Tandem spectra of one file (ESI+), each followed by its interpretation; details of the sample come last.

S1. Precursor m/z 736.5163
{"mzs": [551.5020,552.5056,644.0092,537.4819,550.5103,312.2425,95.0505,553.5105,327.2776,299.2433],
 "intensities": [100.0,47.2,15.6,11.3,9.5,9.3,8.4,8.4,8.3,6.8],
 "annotation": ["C35H67O4+","","","","","","","","",""]}
Result: Level 3: PS 32:0 | C38H74NO10P | [M+H]+. Eluted at 6.1 min.

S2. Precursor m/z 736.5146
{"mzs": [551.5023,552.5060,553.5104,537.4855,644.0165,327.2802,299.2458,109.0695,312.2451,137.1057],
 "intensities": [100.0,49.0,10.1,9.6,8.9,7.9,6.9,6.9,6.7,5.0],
 "annotation": ["C35H67O4+","","","","","","","","",""]}
Result: [M+H]+ of PS 32:0, C38H74NO10P (rule-based lipid annotation). Only the total of carbons and double bonds is known. Eluted at 6.2 min.

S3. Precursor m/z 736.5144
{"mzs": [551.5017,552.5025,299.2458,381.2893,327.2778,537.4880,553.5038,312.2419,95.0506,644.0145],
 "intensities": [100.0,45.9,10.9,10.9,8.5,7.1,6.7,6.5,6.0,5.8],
 "annotation": ["C35H67O4+","","","","","C34H65O4+","","","",""]}
Result: Lipid: PS 32:0 (C38H74NO10P, [M+H]+). Eluted at 6.3 min.

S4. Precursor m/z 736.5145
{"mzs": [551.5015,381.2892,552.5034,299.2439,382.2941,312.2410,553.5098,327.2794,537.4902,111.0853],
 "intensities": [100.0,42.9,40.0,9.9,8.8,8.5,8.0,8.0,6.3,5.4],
 "annotation": ["C35H67O4+","","","","","","","","",""]}
Result: Level 3: PS 32:0 | C38H74NO10P | [M+H]+. Eluted at 6.4 min.

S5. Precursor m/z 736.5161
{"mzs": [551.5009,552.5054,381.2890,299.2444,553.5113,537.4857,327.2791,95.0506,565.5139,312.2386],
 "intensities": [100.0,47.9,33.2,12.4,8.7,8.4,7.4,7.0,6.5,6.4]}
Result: Lipid: PS 32:0 (C38H74NO10P, [M+H]+). Eluted at 6.4 min.

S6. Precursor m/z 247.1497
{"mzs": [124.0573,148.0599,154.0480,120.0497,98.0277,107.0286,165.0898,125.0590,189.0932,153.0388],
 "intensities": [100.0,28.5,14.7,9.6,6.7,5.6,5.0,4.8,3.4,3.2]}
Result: Unknown. Eluted at 6.4 min.

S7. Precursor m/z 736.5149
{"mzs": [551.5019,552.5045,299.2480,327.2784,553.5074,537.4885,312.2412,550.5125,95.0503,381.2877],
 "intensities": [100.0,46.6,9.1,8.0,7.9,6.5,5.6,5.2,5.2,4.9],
 "annotation": ["C35H67O4+","","","","","C34H65O4+","","","",""]}
Result: Lipid: PS 32:0 (C38H74NO10P, [M+H]+). Eluted at 6.4 min.

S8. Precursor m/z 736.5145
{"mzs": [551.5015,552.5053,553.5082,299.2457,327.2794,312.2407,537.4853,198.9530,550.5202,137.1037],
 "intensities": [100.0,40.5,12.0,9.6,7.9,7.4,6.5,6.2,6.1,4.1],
 "annotation": ["C35H67O4+","","","","","","","","C35H68NO3+",""]}
Result: phosphatidylserine; PS 32:0; C38H74NO10P; [M+H]+. Only the total of carbons and double bonds is known. Eluted at 6.5 min.

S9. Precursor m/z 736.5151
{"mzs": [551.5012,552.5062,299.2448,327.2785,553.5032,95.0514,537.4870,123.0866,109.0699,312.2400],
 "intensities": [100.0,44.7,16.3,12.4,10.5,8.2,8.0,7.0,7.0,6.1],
 "annotation": ["","","","","","","C34H65O4+","","",""]}
Result: Lipid: PS 32:0 (C38H74NO10P, [M+H]+). Sum composition; the individual chains are not resolved. Eluted at 6.5 min.

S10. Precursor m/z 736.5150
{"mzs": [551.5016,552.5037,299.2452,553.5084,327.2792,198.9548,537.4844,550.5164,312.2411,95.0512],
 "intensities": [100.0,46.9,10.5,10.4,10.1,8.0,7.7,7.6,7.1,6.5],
 "annotation": ["C35H67O4+","","","","","","","","",""]}
Result: Lipid: PS 32:0 (C38H74NO10P, [M+H]+). Sum composition; the individual chains are not resolved. Eluted at 6.5 min.

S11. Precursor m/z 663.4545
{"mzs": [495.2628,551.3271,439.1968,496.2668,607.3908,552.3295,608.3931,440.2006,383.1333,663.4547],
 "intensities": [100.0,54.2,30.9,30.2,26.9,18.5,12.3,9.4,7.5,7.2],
 "annotation": ["","C34H48O4P+","","","C38H56O4P+ (C4H8 lost)","","","","","C42H64O4P+ (precursor)"]}
Result: Level 2: Tris(2,4-di-tert-butylphenyl)phosphate | C42H63O4P | [M+H]+ | CC(C)(C)c1ccc(OP(=O)(Oc2ccc(C(C)(C)C)cc2C(C)(C)C)Oc2ccc(C(C)(C)C)cc2C(C)(C)C)c(C(C)(C)C)c1. Compound class: Organic acids and derivatives / Organic phosphoric acids and derivatives. Eluted at 8.4 min.

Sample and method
Organism: Staphylococcus sp.
Acquired on: impact HD
Extract: SPE HLB, 100% MeOH elution
Medium: TSB
Setting: human skin isolate
Material: culture extract of skin isolate
Data set: Human Skin Microbiome Isolates
Accession: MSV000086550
